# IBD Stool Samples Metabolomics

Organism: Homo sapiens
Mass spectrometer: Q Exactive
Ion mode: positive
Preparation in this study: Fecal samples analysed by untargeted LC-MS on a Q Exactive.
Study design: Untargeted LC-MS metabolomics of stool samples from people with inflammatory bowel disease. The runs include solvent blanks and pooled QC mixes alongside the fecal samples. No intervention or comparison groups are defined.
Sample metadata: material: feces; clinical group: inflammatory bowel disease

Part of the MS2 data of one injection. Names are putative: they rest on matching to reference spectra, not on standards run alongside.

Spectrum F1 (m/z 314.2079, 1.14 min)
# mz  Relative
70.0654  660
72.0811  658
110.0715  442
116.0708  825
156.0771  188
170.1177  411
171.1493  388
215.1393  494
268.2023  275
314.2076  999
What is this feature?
C15H28N3O4+; most likely C15H27N3O4 as [M+H]+. No structure assigned.
Structure candidates for C15H27N3O4 [M+H]+, most likely first: Val-Val-Pro, CC(C)C(N)C(=O)NC(C(=O)N1CCCC1C(=O)O)C(C)C, p=0.52; other, p=0.48
Assigned peaks: 70.0654 = C4H8N+; 72.0811 = C4H10N+; 110.0715 = C5H8N3+; 116.0708 = C5H10NO2+; 156.0771 = C6H10N3O2+; 170.1177 = C9H16NO2+; 171.1493 = C9H19N2O+; 215.1393 = C10H19N2O3+ loss of C5H9NO; 268.2023 = C14H26N3O2+ loss of CH2O2; 314.2076 = C15H28N3O4+ (precursor)

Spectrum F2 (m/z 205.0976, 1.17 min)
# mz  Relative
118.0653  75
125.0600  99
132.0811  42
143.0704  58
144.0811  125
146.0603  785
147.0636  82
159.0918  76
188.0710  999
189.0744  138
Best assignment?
Putatively Tryptophan (C11H12N2O2, [M+H]+): NC(Cc1c[nH]c2ccccc12)C(=O)O Could also be O=C(O)CNCc1c[nH]c2ccccc12. Class: Organoheterocyclic compounds > Indoles and derivatives.
Assigned peaks: 118.0653 = C8H8N+ loss of C3H5NO2; 132.0811 = C9H10N+ loss of C2H3NO2; 144.0811 = C10H10N+ loss of CH3NO2; 146.0603 = C9H8NO+ loss of C2H5NO; 159.0918 = C10H11N2+ loss of CH2O2; 188.0710 = C11H10NO2+ loss of NH3

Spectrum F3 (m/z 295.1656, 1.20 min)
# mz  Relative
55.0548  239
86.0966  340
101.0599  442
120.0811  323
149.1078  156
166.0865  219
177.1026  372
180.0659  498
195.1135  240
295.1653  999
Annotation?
Ion formula probably C15H23N2O4+.
Assigned peaks: 55.0548 = C4H7+; 86.0966 = C5H12N+; 101.0599 = C5H9O2+; 120.0811 = C8H10N+; 149.1078 = C9H13N2+; 166.0865 = C9H12NO2+; 177.1026 = C10H13N2O+; 180.0659 = C9H10NO3+; 195.1135 = C10H15N2O2+; 295.1653 = C15H23N2O4+ (precursor)

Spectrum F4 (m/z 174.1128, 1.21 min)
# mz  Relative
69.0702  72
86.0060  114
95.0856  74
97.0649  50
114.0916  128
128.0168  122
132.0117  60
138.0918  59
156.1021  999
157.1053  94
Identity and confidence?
The ion is C8H16NO3+.
Assigned peaks: 69.0702 = C5H9+; 95.0856 = C7H11+ loss of CH5NO3; 97.0649 = C6H9O+ loss of C2H7NO2; 114.0916 = C6H12NO+ loss of C2H4O2; 138.0918 = C8H12NO+ loss of 2 H2O; 156.1021 = C8H14NO2+ loss of H2O

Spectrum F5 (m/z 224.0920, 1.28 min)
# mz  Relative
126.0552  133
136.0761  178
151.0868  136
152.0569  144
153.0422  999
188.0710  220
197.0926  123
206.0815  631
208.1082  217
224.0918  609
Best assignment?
C11H14NO4+; most likely C11H13NO4 as [M+H]+. No structure assigned. Likely class: Benzene and substituted derivatives.
Assigned peaks: 126.0552 = C6H8NO2+ loss of C5H6O2; 136.0761 = C8H10NO+ loss of C3H4O3; 153.0422 = C7H7NO3+•; 188.0710 = C11H10NO2+ loss of 2 H2O; 206.0815 = C11H12NO3+ loss of H2O; 224.0918 = C11H14NO4+ (precursor)

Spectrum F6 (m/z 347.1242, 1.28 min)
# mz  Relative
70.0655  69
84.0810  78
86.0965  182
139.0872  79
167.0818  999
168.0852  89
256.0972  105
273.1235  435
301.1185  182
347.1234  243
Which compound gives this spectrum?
C17H19N2O6+; most likely C17H18N2O6 as [M+H]+. No structure assigned.
Assigned peaks: 70.0655 = C4H8N+; 84.0810 = C5H10N+; 86.0965 = C5H12N+; 139.0872 = C7H11N2O+; 167.0818 = C8H11N2O2+; 256.0972 = C15H14NO3+ loss of C2H5NO3; 273.1235 = C15H17N2O3+ loss of C2H2O3; 301.1185 = C16H17N2O4+ loss of CH2O2; 347.1234 = C17H19N2O6+ (precursor)

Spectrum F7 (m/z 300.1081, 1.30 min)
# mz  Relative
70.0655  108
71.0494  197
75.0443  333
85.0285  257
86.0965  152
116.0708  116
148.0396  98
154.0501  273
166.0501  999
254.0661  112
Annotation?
C13H18NO7+; most likely C13H17NO7 as [M+H]+. No structure assigned.
Assigned peaks: 70.0655 = C4H8N+; 71.0494 = C4H7O+; 75.0443 = C3H7O2+; 85.0285 = C4H5O2+; 86.0965 = C5H12N+; 116.0708 = C5H10NO2+; 148.0396 = C8H6NO2+; 154.0501 = C7H8NO3+; 166.0501 = C8H8NO3+; 254.0661 = C11H12NO6+ loss of C2H6O

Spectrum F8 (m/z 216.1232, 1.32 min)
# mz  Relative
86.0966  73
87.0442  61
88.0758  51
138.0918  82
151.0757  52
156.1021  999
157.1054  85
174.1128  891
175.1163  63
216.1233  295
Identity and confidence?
The ion is C10H18NO4+.
Assigned peaks: 86.0966 = C5H12N+; 87.0442 = C4H7O2+; 88.0758 = C4H10NO+; 138.0918 = C8H12NO+ loss of C2H6O3; 151.0757 = C9H11O2+ loss of CH7NO2; 156.1021 = C8H14NO2+ loss of C2H4O2; 174.1128 = C8H16NO3+ loss of C2H2O; 216.1233 = C10H18NO4+ (precursor)

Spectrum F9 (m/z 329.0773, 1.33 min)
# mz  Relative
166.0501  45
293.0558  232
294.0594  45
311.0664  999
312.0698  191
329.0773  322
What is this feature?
C16H13N2O6+; most likely C16H12N2O6 as [M+H]+. No structure assigned.
Structure candidates for C16H12N2O6 [M+H]+, most likely first: Actinocin, Cc1c2oc3c(C)ccc(C(=O)O)c3nc-2c(C(=O)O)c(N)c1=O, p=0.16; O=C(O)c1cccc(N=CC=Nc2cccc(C(=O)O)c2O)c1O, p=0.10; O=C(O)c1cc(N=CC=Nc2ccc(O)c(C(=O)O)c2)ccc1O, p=0.05; O=C(O)c1ccc(N=CC=Nc2ccc(C(=O)O)c(O)c2)cc1O, p=0.04; other, p=0.65
Assigned peaks: 166.0501 = C8H8NO3+; 293.0558 = C16H9N2O4+ loss of 2 H2O; 311.0664 = C16H11N2O5+ loss of H2O; 329.0773 = C16H13N2O6+ (precursor)

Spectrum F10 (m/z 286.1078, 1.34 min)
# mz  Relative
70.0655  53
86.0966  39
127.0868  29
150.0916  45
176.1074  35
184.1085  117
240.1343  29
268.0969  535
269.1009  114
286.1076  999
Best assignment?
C16H16NO4+; most likely C16H15NO4 as [M+H]+. No structure assigned. Likely class: Coumarins and derivatives.
Structure candidates for C16H15NO4 [M+H]+, most likely first: Coumarin 343, O=C(O)c1cc2cc3c4c(c2oc1=O)CCCN4CCC3, p=0.47; other, p=0.53
Assigned peaks: 70.0655 = C4H8N+; 150.0916 = C9H12NO+; 268.0969 = C16H14NO3+ loss of H2O; 286.1076 = C16H16NO4+ (precursor)

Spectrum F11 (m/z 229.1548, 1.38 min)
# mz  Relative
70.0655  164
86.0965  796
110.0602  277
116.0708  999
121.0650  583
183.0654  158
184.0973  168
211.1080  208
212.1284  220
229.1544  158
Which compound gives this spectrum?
C11H21N2O3+; most likely C11H20N2O3 as [M+H]+. No structure assigned. Likely class: Carboxylic acids and derivatives.
Structure candidates for C11H20N2O3 [M+H]+, most likely first: Leucylproline, CC(C)CC(N)C(=O)N1CCCC1C(=O)O, p=0.16; H-Ile-Pro-OH, CCC(C)C(N)C(=O)N1CCCC1C(=O)O, p=0.04; other, p=0.80
Assigned peaks: 70.0655 = C4H8N+; 86.0965 = C5H12N+; 110.0602 = C6H8NO+; 116.0708 = C5H10NO2+; 121.0650 = C8H9O+; 184.0973 = C9H14NO3+ loss of C2H7N; 212.1284 = C11H18NO3+ loss of NH3; 229.1544 = C11H21N2O3+ (precursor)

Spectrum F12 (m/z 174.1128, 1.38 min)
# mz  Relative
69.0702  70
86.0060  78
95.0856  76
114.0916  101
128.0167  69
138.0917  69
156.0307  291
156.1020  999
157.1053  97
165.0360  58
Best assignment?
C8H16NO3+; most likely C8H15NO3 as [M+H]+. No structure assigned.
Structure candidates for C8H15NO3 [M+H]+, most likely first: swainsonine, OC1CN2CCCC(O)C2C1O, p=0.12; other, p=0.88
Assigned peaks: 69.0702 = C5H9+; 95.0856 = C7H11+ loss of CH5NO3; 114.0916 = C6H12NO+ loss of C2H4O2; 138.0917 = C8H12NO+ loss of 2 H2O; 156.1020 = C8H14NO2+ loss of H2O
